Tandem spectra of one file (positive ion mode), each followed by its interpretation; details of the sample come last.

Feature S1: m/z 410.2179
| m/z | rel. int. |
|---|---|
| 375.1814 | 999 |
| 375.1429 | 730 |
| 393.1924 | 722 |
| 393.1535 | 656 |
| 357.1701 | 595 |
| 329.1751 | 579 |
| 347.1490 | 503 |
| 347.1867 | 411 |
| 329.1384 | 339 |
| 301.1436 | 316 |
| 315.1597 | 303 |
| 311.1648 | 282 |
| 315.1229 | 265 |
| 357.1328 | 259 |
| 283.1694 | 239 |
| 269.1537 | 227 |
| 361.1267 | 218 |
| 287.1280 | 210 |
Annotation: Ion C21H32NO7+, likely [M+NH4]+ of C21H28O7; structure open. Elutes at 6.7 min.
Peak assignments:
- 269.1537 C18H21O2+
- 283.1694 C19H23O2+
- 301.1436 C18H21O4+
- 311.1648 C20H23O3+
- 315.1229 C18H19O5+
- 315.1597 C19H23O4+
- 329.1384 C19H21O5+
- 329.1751 C20H25O4+
- 347.1490 C19H23O6+
- 347.1867 C20H27O5+
- 357.1701 C21H25O5+
- 375.1814 C21H27O6+
- 393.1924 C21H29O7+

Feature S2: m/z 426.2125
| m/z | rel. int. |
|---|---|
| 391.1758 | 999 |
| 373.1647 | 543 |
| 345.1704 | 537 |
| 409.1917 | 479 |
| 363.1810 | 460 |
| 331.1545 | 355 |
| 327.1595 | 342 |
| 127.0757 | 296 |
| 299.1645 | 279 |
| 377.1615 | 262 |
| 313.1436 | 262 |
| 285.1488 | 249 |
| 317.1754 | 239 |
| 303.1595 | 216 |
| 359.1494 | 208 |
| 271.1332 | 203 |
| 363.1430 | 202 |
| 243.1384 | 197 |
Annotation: Ion C21H32NO8+, likely [M+NH4]+ of C21H28O8; structure open. Elutes at 6.7 min.
Peak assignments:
- 127.0757 C7H11O2+
- 243.1384 C16H19O2+
- 285.1488 C18H21O3+
- 299.1645 C19H23O3+
- 303.1595 C18H23O4+
- 313.1436 C19H21O4+
- 317.1754 C19H25O4+
- 327.1595 C20H23O4+
- 331.1545 C19H23O5+
- 345.1704 C20H25O5+
- 359.1494 C20H23O6+
- 363.1430 C19H23O7+
- 363.1810 C20H27O6+
- 373.1647 C21H25O6+
- 391.1758 C21H27O7+

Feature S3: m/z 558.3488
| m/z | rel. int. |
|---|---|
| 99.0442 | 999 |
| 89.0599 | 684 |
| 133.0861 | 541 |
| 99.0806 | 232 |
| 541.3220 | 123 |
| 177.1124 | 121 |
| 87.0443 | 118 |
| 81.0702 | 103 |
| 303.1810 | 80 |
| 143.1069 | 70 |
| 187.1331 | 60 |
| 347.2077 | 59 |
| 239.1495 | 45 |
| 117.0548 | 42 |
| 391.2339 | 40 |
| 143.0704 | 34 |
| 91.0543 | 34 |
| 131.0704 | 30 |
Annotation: Ion C25H52NO12+, likely [M+NH4]+ of C25H48O12; structure open. Elutes at 6.7 min.
Peak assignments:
- 81.0702 C6H9+
- 87.0443 C4H7O2+
- 89.0599 C4H9O2+
- 99.0442 C5H7O2+
- 99.0806 C6H11O+
- 117.0548 C5H9O3+
- 133.0861 C6H13O3+
- 143.1069 C8H15O2+
- 177.1124 C8H17O4+
- 187.1331 C10H19O3+
- 239.1495 C10H23O6+
- 303.1810 C15H27O6+
- 541.3220 C25H49O12+

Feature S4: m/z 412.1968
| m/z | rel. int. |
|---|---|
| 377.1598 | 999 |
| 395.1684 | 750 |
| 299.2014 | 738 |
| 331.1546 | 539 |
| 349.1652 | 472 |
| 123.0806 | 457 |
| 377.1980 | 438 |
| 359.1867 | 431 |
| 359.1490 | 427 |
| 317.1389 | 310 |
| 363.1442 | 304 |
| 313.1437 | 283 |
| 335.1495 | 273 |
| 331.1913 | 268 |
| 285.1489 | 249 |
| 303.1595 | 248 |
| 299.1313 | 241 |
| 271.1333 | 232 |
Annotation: Ion C20H30NO8+, likely [M+NH4]+ of C20H26O8; structure open. Elutes at 6.7 min.
Peak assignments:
- 123.0806 C8H11O+
- 271.1333 C17H19O3+
- 285.1489 C18H21O3+
- 303.1595 C18H23O4+
- 313.1437 C19H21O4+
- 317.1389 C18H21O5+
- 331.1546 C19H23O5+
- 335.1495 C18H23O6+
- 349.1652 C19H25O6+
- 359.1490 C20H23O6+
- 363.1442 C19H23O7+
- 377.1598 C20H25O7+

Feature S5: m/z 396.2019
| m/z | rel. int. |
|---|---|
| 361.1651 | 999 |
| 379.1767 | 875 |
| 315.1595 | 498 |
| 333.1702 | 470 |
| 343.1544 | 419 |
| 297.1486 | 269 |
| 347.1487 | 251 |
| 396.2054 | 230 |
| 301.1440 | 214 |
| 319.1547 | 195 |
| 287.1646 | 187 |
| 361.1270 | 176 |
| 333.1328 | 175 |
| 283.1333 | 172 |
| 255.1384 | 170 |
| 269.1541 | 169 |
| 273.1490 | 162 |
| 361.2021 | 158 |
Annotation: Ion C20H30NO7+, likely [M+NH4]+ of C20H26O7; structure open. Elutes at 6.7 min.
Peak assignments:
- 255.1384 C17H19O2+
- 269.1541 C18H21O2+
- 273.1490 C17H21O3+
- 283.1333 C18H19O3+
- 287.1646 C18H23O3+
- 297.1486 C19H21O3+
- 301.1440 C18H21O4+
- 315.1595 C19H23O4+
- 319.1547 C18H23O5+
- 333.1328 C18H21O6+
- 333.1702 C19H25O5+
- 343.1544 C20H23O5+
- 347.1487 C19H23O6+
- 361.1651 C20H25O6+
- 396.2054 C20H30NO7+ (precursor)

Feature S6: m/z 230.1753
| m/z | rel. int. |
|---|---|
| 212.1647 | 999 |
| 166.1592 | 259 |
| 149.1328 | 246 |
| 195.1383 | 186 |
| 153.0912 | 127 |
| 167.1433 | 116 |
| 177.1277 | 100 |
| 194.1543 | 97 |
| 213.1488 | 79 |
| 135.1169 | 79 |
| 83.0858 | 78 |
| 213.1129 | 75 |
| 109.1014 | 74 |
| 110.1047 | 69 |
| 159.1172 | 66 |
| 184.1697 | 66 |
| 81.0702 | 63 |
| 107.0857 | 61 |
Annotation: Ion C12H24NO3+, likely [M+H]+ of C12H23NO3; structure open. Elutes at 6.7 min.
Peak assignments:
- 81.0702 C6H9+
- 83.0858 C6H11+
- 107.0857 C8H11+
- 109.1014 C8H13+
- 135.1169 C10H15+
- 149.1328 C11H17+
- 153.0912 C9H13O2+
- 159.1172 C12H15+
- 166.1592 C11H20N+
- 167.1433 C11H19O+
- 177.1277 C12H17O+
- 184.1697 C11H22NO+
- 194.1543 C12H20NO+
- 195.1383 C12H19O2+
- 212.1647 C12H22NO2+
- 213.1488 C12H21O3+
Possible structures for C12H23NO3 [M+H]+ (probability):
- 12-amino-12-oxododecanoic acid, NC(=O)CCCCCCCCCCC(=O)O (in silico) 21%
- other 79%

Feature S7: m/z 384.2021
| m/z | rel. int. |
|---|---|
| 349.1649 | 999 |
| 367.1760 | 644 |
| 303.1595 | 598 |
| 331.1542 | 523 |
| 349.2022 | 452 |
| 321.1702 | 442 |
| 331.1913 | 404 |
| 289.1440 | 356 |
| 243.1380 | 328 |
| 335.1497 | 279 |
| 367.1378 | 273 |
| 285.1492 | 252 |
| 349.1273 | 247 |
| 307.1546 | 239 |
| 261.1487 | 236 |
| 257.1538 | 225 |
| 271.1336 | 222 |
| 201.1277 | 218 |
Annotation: Ion C19H30NO7+, likely [M+NH4]+ of C19H26O7; structure open. Elutes at 6.8 min.
Peak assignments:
- 201.1277 C14H17O+
- 243.1380 C16H19O2+
- 257.1538 C17H21O2+
- 261.1487 C16H21O3+
- 271.1336 C17H19O3+
- 285.1492 C18H21O3+
- 289.1440 C17H21O4+
- 303.1595 C18H23O4+
- 307.1546 C17H23O5+
- 321.1702 C18H25O5+
- 331.1542 C19H23O5+
- 335.1497 C18H23O6+
- 349.1649 C19H25O6+
- 367.1760 C19H27O7+

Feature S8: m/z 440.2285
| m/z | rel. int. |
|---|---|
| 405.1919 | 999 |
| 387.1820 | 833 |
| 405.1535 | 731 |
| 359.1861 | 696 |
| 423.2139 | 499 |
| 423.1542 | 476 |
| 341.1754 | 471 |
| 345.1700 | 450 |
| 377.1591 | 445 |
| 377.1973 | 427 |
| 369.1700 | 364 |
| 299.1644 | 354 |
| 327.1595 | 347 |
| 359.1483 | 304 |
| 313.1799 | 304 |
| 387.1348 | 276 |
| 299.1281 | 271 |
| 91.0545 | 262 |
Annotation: Ion C22H34NO8+, likely [M+NH4]+ of C22H30O8; structure open. Elutes at 6.8 min.
Peak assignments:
- 91.0545 C7H7+
- 299.1644 C19H23O3+
- 313.1799 C20H25O3+
- 327.1595 C20H23O4+
- 341.1754 C21H25O4+
- 345.1700 C20H25O5+
- 359.1483 C20H23O6+
- 359.1861 C21H27O5+
- 369.1700 C22H25O5+
- 377.1591 C20H25O7+
- 377.1973 C21H29O6+
- 405.1919 C22H29O7+

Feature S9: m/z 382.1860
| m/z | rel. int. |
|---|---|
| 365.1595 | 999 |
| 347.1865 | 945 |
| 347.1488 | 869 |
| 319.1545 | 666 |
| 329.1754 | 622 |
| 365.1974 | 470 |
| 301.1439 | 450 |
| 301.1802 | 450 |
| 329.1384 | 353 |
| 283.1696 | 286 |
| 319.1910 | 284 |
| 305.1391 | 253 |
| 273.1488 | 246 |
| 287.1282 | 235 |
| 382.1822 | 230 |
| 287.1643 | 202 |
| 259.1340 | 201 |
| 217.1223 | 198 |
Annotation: Ion C19H28NO7+, likely [M+NH4]+ of C19H24O7; structure open. Elutes at 6.8 min.
Peak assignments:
- 217.1223 C14H17O2+
- 259.1340 C16H19O3+
- 273.1488 C17H21O3+
- 287.1282 C17H19O4+
- 287.1643 C18H23O3+
- 301.1439 C18H21O4+
- 305.1391 C17H21O5+
- 319.1545 C18H23O5+
- 329.1384 C19H21O5+
- 347.1488 C19H23O6+
- 365.1595 C19H25O7+
- 382.1822 C19H28NO7+ (precursor)

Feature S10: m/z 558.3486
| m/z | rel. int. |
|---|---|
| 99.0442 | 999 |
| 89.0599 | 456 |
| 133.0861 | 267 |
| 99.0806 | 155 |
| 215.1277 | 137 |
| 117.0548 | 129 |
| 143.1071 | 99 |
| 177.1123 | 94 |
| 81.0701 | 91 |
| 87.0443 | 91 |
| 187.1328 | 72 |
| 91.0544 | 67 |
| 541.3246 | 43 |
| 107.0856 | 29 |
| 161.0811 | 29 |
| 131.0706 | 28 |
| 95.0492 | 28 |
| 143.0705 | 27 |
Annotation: Ion C25H52NO12+, likely [M+NH4]+ of C25H48O12; structure open. Elutes at 6.8 min.
Peak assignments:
- 81.0701 C6H9+
- 87.0443 C4H7O2+
- 89.0599 C4H9O2+
- 91.0544 C7H7+
- 99.0442 C5H7O2+
- 99.0806 C6H11O+
- 117.0548 C5H9O3+
- 133.0861 C6H13O3+
- 143.1071 C8H15O2+
- 177.1123 C8H17O4+
- 187.1328 C10H19O3+
- 215.1277 C11H19O4+

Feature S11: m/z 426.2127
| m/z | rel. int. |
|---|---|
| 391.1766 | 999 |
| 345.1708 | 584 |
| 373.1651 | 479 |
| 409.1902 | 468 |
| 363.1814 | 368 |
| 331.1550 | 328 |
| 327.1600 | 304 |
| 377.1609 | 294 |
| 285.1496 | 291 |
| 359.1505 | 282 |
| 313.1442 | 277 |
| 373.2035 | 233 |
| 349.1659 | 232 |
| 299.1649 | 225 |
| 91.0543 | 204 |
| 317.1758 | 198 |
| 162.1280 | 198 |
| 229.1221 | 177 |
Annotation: Ion C21H32NO8+, likely [M+NH4]+ of C21H28O8; structure open. Elutes at 6.8 min.
Peak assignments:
- 91.0543 C7H7+
- 162.1280 C11H16N+
- 229.1221 C15H17O2+
- 285.1496 C18H21O3+
- 299.1649 C19H23O3+
- 313.1442 C19H21O4+
- 317.1758 C19H25O4+
- 327.1600 C20H23O4+
- 331.1550 C19H23O5+
- 345.1708 C20H25O5+
- 349.1659 C19H25O6+
- 363.1814 C20H27O6+
- 373.1651 C21H25O6+
- 377.1609 C20H25O7+
- 391.1766 C21H27O7+

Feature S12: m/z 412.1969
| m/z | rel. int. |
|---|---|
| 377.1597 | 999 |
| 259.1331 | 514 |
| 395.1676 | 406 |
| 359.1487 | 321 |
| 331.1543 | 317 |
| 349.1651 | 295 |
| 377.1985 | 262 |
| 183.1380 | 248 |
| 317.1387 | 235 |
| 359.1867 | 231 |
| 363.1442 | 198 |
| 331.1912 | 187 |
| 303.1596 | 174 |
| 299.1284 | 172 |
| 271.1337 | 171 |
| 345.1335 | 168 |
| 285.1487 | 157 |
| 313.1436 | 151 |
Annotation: Ion C20H30NO8+, likely [M+NH4]+ of C20H26O8; structure open. Elutes at 6.8 min.
Peak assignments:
- 183.1380 C11H19O2+
- 259.1331 C16H19O3+
- 271.1337 C17H19O3+
- 285.1487 C18H21O3+
- 299.1284 C18H19O4+
- 303.1596 C18H23O4+
- 313.1436 C19H21O4+
- 317.1387 C18H21O5+
- 331.1543 C19H23O5+
- 345.1335 C19H21O6+
- 349.1651 C19H25O6+
- 359.1487 C20H23O6+
- 363.1442 C19H23O7+
- 377.1597 C20H25O7+

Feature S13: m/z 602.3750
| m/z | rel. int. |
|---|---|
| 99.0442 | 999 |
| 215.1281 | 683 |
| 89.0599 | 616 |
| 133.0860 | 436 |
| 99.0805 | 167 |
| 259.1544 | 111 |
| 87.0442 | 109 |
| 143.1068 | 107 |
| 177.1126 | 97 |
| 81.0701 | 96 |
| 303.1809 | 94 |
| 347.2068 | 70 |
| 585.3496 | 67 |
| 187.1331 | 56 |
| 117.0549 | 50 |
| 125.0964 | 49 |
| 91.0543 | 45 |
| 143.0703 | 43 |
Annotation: Ion C27H56NO13+, likely [M+NH4]+ of C27H52O13; structure open. Elutes at 6.8 min.
Peak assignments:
- 81.0701 C6H9+
- 87.0442 C4H7O2+
- 89.0599 C4H9O2+
- 91.0543 C7H7+
- 99.0442 C5H7O2+
- 99.0805 C6H11O+
- 117.0549 C5H9O3+
- 125.0964 C8H13O+
- 133.0860 C6H13O3+
- 143.0703 C7H11O3+
- 143.1068 C8H15O2+
- 177.1126 C8H17O4+
- 187.1331 C10H19O3+
- 215.1281 C11H19O4+
- 259.1544 C13H23O5+
- 303.1809 C15H27O6+
- 585.3496 C27H53O13+

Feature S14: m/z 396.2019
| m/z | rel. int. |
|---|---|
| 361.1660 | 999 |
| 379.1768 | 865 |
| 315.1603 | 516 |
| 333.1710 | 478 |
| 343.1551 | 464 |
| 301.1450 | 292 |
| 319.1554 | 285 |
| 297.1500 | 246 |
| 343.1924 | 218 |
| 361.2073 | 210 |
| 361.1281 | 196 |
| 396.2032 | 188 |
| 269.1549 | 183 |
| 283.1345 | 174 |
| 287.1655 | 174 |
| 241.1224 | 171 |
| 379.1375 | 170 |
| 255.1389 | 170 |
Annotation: Ion C20H30NO7+, likely [M+NH4]+ of C20H26O7; structure open. Elutes at 6.9 min.
Peak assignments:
- 255.1389 C17H19O2+
- 315.1603 C19H23O4+
- 333.1710 C19H25O5+
- 343.1551 C20H23O5+
- 361.1660 C20H25O6+
- 396.2032 C20H30NO7+ (precursor)

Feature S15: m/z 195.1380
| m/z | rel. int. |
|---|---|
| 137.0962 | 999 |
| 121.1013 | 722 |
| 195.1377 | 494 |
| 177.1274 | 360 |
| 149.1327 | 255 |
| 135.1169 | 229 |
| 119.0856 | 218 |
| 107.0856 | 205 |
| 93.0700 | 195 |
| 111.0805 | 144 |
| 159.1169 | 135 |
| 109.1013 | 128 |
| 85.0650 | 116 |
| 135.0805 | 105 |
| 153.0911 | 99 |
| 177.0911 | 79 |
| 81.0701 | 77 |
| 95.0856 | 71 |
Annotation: Composition C12H19O2+; not identified further. Elutes at 6.9 min.
Peak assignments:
- 81.0701 C6H9+
- 85.0650 C5H9O+
- 93.0700 C7H9+
- 95.0856 C7H11+
- 107.0856 C8H11+
- 109.1013 C8H13+
- 111.0805 C7H11O+
- 119.0856 C9H11+
- 121.1013 C9H13+
- 135.0805 C9H11O+
- 135.1169 C10H15+
- 137.0962 C9H13O+
- 149.1327 C11H17+
- 153.0911 C9H13O2+
- 159.1169 C12H15+
- 177.1274 C12H17O+
- 195.1377 C12H19O2+ (precursor)

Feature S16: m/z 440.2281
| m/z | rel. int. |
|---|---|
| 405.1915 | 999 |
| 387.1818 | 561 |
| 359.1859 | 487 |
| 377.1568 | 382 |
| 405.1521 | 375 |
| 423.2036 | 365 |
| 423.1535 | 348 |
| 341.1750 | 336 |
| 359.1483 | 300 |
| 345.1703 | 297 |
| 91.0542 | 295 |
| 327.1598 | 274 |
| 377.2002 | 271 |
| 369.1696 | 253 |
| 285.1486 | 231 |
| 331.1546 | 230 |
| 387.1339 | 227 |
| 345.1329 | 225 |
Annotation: Ion C22H34NO8+, likely [M+NH4]+ of C22H30O8; structure open. Elutes at 6.9 min.
Peak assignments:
- 91.0542 C7H7+
- 327.1598 C20H23O4+
- 331.1546 C19H23O5+
- 341.1750 C21H25O4+
- 345.1329 C19H21O6+
- 345.1703 C20H25O5+
- 359.1483 C20H23O6+
- 359.1859 C21H27O5+
- 369.1696 C22H25O5+
- 387.1818 C22H27O6+
- 405.1915 C22H29O7+

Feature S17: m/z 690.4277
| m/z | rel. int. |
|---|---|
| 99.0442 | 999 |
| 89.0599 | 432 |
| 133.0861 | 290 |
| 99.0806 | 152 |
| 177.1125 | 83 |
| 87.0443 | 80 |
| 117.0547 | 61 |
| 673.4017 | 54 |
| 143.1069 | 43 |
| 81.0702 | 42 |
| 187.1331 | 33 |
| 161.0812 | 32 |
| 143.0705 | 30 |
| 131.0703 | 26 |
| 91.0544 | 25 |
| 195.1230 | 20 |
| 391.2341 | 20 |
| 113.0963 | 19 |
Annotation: Ion C31H64NO15+, likely [M+NH4]+ of C31H60O15; structure open. Class: Organooxygen compounds. Elutes at 6.9 min.
Peak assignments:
- 81.0702 C6H9+
- 87.0443 C4H7O2+
- 89.0599 C4H9O2+
- 99.0442 C5H7O2+
- 99.0806 C6H11O+
- 117.0547 C5H9O3+
- 133.0861 C6H13O3+
- 143.1069 C8H15O2+
- 177.1125 C8H17O4+
- 673.4017 C31H61O15+
Possible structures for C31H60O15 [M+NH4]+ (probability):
- C#CCOCCOCCOCCOCCOCCOCCOCCOCCOCCOCCOCCOCCOCCOCCO 19%
- C=CC(=O)OCCOCCOCCOCCOCCOCCOCCOCCOCCOCCOCCOCCOCCOCC 6%
- other 75%

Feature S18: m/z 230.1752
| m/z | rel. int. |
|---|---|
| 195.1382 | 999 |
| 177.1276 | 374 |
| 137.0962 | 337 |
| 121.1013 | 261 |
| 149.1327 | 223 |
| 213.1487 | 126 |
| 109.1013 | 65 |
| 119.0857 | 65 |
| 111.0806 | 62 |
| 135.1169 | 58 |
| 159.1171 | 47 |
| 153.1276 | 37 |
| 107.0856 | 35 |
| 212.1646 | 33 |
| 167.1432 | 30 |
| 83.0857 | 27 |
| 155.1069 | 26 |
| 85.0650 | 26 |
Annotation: Ion C12H24NO3+, likely [M+NH4]+ of C12H20O3; structure open. Class: Lactones. Elutes at 6.9 min.
Peak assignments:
- 109.1013 C8H13+
- 111.0806 C7H11O+
- 119.0857 C9H11+
- 121.1013 C9H13+
- 135.1169 C10H15+
- 137.0962 C9H13O+
- 149.1327 C11H17+
- 159.1171 C12H15+
- 177.1276 C12H17O+
- 195.1382 C12H19O2+
- 213.1487 C12H21O3+

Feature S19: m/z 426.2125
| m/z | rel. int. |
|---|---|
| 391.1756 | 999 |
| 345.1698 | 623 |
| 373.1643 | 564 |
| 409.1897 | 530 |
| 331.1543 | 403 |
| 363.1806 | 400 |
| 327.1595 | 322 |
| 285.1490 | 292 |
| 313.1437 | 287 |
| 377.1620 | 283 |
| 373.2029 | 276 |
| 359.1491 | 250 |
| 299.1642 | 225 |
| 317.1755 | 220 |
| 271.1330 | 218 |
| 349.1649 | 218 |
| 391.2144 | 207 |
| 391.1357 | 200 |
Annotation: Ion C21H32NO8+, likely [M+NH4]+ of C21H28O8; structure open. Elutes at 6.9 min.
Peak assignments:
- 285.1490 C18H21O3+
- 299.1642 C19H23O3+
- 313.1437 C19H21O4+
- 317.1755 C19H25O4+
- 327.1595 C20H23O4+
- 331.1543 C19H23O5+
- 345.1698 C20H25O5+
- 349.1649 C19H25O6+
- 359.1491 C20H23O6+
- 363.1806 C20H27O6+
- 373.1643 C21H25O6+
- 391.1756 C21H27O7+

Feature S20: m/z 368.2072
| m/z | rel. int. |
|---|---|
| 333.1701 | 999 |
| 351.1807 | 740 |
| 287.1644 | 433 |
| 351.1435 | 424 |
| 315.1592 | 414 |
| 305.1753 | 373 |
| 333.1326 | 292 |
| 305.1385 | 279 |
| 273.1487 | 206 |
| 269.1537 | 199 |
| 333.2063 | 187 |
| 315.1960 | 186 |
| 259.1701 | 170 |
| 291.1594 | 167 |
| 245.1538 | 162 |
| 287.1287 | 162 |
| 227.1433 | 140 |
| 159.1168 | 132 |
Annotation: Ion C19H30NO6+, likely [M+NH4]+ of C19H26O6; structure open. Elutes at 6.9 min.
Peak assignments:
- 159.1168 C12H15+
- 227.1433 C16H19O+
- 245.1538 C16H21O2+
- 259.1701 C17H23O2+
- 269.1537 C18H21O2+
- 273.1487 C17H21O3+
- 287.1287 C17H19O4+
- 287.1644 C18H23O3+
- 291.1594 C17H23O4+
- 305.1385 C17H21O5+
- 305.1753 C18H25O4+
- 315.1592 C19H23O4+
- 333.1701 C19H25O5+
- 351.1807 C19H27O6+

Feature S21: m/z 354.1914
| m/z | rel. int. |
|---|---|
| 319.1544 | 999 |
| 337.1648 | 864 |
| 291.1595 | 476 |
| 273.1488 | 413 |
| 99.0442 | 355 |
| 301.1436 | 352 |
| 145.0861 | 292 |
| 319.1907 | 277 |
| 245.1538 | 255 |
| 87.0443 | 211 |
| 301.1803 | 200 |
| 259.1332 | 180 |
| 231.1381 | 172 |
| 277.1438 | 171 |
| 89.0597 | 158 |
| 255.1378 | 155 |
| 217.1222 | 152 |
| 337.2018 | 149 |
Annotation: Ion C18H28NO6+, likely [M+NH4]+ of C18H24O6; structure open. Elutes at 6.9 min.
Peak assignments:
- 87.0443 C4H7O2+
- 89.0597 C4H9O2+
- 99.0442 C5H7O2+
- 145.0861 C7H13O3+
- 217.1222 C14H17O2+
- 231.1381 C15H19O2+
- 245.1538 C16H21O2+
- 255.1378 C17H19O2+
- 259.1332 C16H19O3+
- 273.1488 C17H21O3+
- 277.1438 C16H21O4+
- 291.1595 C17H23O4+
- 301.1436 C18H21O4+
- 319.1544 C18H23O5+
- 337.1648 C18H25O6+

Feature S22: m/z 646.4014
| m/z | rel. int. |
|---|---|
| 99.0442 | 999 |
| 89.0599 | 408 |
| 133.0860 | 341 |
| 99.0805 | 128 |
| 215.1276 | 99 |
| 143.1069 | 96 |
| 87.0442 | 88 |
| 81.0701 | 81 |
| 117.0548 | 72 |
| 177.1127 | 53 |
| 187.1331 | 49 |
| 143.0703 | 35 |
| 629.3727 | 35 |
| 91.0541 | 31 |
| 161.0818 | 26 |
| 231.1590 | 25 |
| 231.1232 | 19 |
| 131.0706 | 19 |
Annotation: Ion C29H60NO14+, likely [M+NH4]+ of C29H56O14; structure open. Elutes at 6.9 min.
Peak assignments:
- 81.0701 C6H9+
- 87.0442 C4H7O2+
- 89.0599 C4H9O2+
- 99.0442 C5H7O2+
- 99.0805 C6H11O+
- 117.0548 C5H9O3+
- 133.0860 C6H13O3+
- 143.1069 C8H15O2+
- 177.1127 C8H17O4+
- 187.1331 C10H19O3+
- 215.1276 C11H19O4+
Possible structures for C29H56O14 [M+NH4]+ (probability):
- C#CCOCCOCCOCCOCCOCCOCCOCCOCCOCCOCCOCCOCCOCCO 21%
- other 79%

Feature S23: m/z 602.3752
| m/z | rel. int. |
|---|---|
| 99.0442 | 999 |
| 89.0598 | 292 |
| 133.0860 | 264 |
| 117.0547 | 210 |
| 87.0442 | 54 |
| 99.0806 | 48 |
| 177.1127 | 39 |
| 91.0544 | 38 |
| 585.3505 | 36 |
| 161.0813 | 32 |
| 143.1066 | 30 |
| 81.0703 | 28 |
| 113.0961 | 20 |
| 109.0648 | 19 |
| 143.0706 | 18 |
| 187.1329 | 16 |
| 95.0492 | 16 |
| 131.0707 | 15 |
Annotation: Ion C27H56NO13+, likely [M+NH4]+ of C27H52O13; structure open. Elutes at 6.9 min.
Peak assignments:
- 87.0442 C4H7O2+
- 89.0598 C4H9O2+
- 99.0442 C5H7O2+
- 99.0806 C6H11O+
- 117.0547 C5H9O3+
- 133.0860 C6H13O3+

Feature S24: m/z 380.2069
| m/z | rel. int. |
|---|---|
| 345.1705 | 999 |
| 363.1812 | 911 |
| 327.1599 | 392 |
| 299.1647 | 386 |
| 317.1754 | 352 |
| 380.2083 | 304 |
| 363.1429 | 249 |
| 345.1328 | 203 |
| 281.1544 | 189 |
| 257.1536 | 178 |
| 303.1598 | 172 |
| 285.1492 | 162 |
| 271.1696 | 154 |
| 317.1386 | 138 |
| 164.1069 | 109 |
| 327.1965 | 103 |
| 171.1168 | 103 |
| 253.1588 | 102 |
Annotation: Ion C20H30NO6+, likely [M+NH4]+ of C20H26O6; structure open. Elutes at 6.9 min.
Peak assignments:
- 164.1069 C10H14NO+
- 171.1168 C13H15+
- 253.1588 C18H21O+
- 257.1536 C17H21O2+
- 271.1696 C18H23O2+
- 281.1544 C19H21O2+
- 285.1492 C18H21O3+
- 299.1647 C19H23O3+
- 303.1598 C18H23O4+
- 317.1386 C18H21O5+
- 317.1754 C19H25O4+
- 327.1599 C20H23O4+
- 345.1705 C20H25O5+
- 363.1812 C20H27O6+
- 380.2083 C20H30NO6+ (precursor)

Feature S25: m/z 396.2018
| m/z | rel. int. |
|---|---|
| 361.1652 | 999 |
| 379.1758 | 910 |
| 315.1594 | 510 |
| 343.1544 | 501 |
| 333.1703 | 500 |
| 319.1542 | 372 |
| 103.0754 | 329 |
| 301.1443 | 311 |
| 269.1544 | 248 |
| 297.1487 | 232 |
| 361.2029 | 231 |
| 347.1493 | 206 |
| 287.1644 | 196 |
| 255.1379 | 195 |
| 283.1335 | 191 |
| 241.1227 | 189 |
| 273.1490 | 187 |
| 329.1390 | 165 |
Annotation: Ion C20H30NO7+, likely [M+NH4]+ of C20H26O7; structure open. Elutes at 7.0 min.
Peak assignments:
- 103.0754 C5H11O2+
- 255.1379 C17H19O2+
- 269.1544 C18H21O2+
- 273.1490 C17H21O3+
- 283.1335 C18H19O3+
- 287.1644 C18H23O3+
- 297.1487 C19H21O3+
- 301.1443 C18H21O4+
- 315.1594 C19H23O4+
- 319.1542 C18H23O5+
- 329.1390 C19H21O5+
- 333.1703 C19H25O5+
- 343.1544 C20H23O5+
- 347.1493 C19H23O6+
- 361.1652 C20H25O6+
- 379.1758 C20H27O7+

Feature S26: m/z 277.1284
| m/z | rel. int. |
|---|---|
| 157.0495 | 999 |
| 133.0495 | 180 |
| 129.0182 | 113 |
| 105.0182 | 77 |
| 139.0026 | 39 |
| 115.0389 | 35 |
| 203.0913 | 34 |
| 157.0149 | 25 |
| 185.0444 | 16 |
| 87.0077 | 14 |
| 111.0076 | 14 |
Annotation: Neutral formula C12H20O7 ([M+H]+); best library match Triethyl citrate, SMILES CCOC(=O)CC(O)(CC(=O)OCC)C(=O)OCC. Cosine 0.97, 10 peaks. Elutes at 7.0 min.
Peak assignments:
- 87.0077 C3H3O3+
- 105.0182 C3H5O4+
- 111.0076 C5H3O3+
- 115.0389 C5H7O3+
- 129.0182 C5H5O4+
- 133.0495 C5H9O4+
- 157.0495 C7H9O4+
- 203.0913 C9H15O5+

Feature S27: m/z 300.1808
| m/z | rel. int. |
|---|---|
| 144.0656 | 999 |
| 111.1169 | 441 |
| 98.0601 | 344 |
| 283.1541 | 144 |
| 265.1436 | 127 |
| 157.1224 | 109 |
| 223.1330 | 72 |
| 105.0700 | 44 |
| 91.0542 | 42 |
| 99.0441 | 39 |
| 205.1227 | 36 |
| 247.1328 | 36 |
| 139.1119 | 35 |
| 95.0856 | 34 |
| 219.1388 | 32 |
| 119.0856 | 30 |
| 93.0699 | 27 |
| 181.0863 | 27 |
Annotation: Composition C15H26NO5+; not identified further. Elutes at 7.0 min.
Peak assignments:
- 91.0542 C7H7+
- 98.0601 C5H8NO+
- 105.0700 C8H9+
- 111.1169 C8H15+
- 144.0656 C6H10NO3+
- 157.1224 C9H17O2+
- 223.1330 C13H19O3+
- 265.1436 C15H21O4+
- 283.1541 C15H23O5+

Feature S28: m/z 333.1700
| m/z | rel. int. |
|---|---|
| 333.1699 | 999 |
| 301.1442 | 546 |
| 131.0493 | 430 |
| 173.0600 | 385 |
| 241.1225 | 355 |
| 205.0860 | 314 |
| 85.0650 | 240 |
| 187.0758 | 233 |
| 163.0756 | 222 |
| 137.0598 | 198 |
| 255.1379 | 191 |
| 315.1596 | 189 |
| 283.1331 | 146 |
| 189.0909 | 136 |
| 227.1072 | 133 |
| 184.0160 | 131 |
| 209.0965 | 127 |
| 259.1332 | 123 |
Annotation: Composition C19H25O5+; not identified further. Elutes at 7.0 min.
Peak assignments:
- 85.0650 C5H9O+
- 131.0493 C9H7O+
- 137.0598 C8H9O2+
- 163.0756 C10H11O2+
- 173.0600 C11H9O2+
- 187.0758 C12H11O2+
- 189.0909 C12H13O2+
- 205.0860 C12H13O3+
- 227.1072 C15H15O2+
- 241.1225 C16H17O2+
- 255.1379 C17H19O2+
- 259.1332 C16H19O3+
- 283.1331 C18H19O3+
- 301.1442 C18H21O4+
- 315.1596 C19H23O4+
- 333.1699 C19H25O5+ (precursor)

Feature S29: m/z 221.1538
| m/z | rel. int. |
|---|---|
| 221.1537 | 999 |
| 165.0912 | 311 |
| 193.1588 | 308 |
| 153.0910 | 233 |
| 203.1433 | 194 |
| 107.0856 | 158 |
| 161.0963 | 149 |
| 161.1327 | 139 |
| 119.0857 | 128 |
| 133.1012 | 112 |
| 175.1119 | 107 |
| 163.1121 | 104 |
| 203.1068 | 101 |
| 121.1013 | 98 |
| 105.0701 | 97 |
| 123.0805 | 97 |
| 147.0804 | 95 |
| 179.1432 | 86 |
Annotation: Ion C14H21O2+, likely [M+H]+ of C14H20O2; structure open. Elutes at 7.0 min.
Peak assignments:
- 105.0701 C8H9+
- 107.0856 C8H11+
- 119.0857 C9H11+
- 121.1013 C9H13+
- 123.0805 C8H11O+
- 133.1012 C10H13+
- 147.0804 C10H11O+
- 153.0910 C9H13O2+
- 161.0963 C11H13O+
- 161.1327 C12H17+
- 163.1121 C11H15O+
- 165.0912 C10H13O2+
- 175.1119 C12H15O+
- 179.1432 C12H19O+
- 193.1588 C13H21O+
- 203.1433 C14H19O+
- 221.1537 C14H21O2+ (precursor)

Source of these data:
Source given for the study: environmental samples
Instrument: Q Exactive
Study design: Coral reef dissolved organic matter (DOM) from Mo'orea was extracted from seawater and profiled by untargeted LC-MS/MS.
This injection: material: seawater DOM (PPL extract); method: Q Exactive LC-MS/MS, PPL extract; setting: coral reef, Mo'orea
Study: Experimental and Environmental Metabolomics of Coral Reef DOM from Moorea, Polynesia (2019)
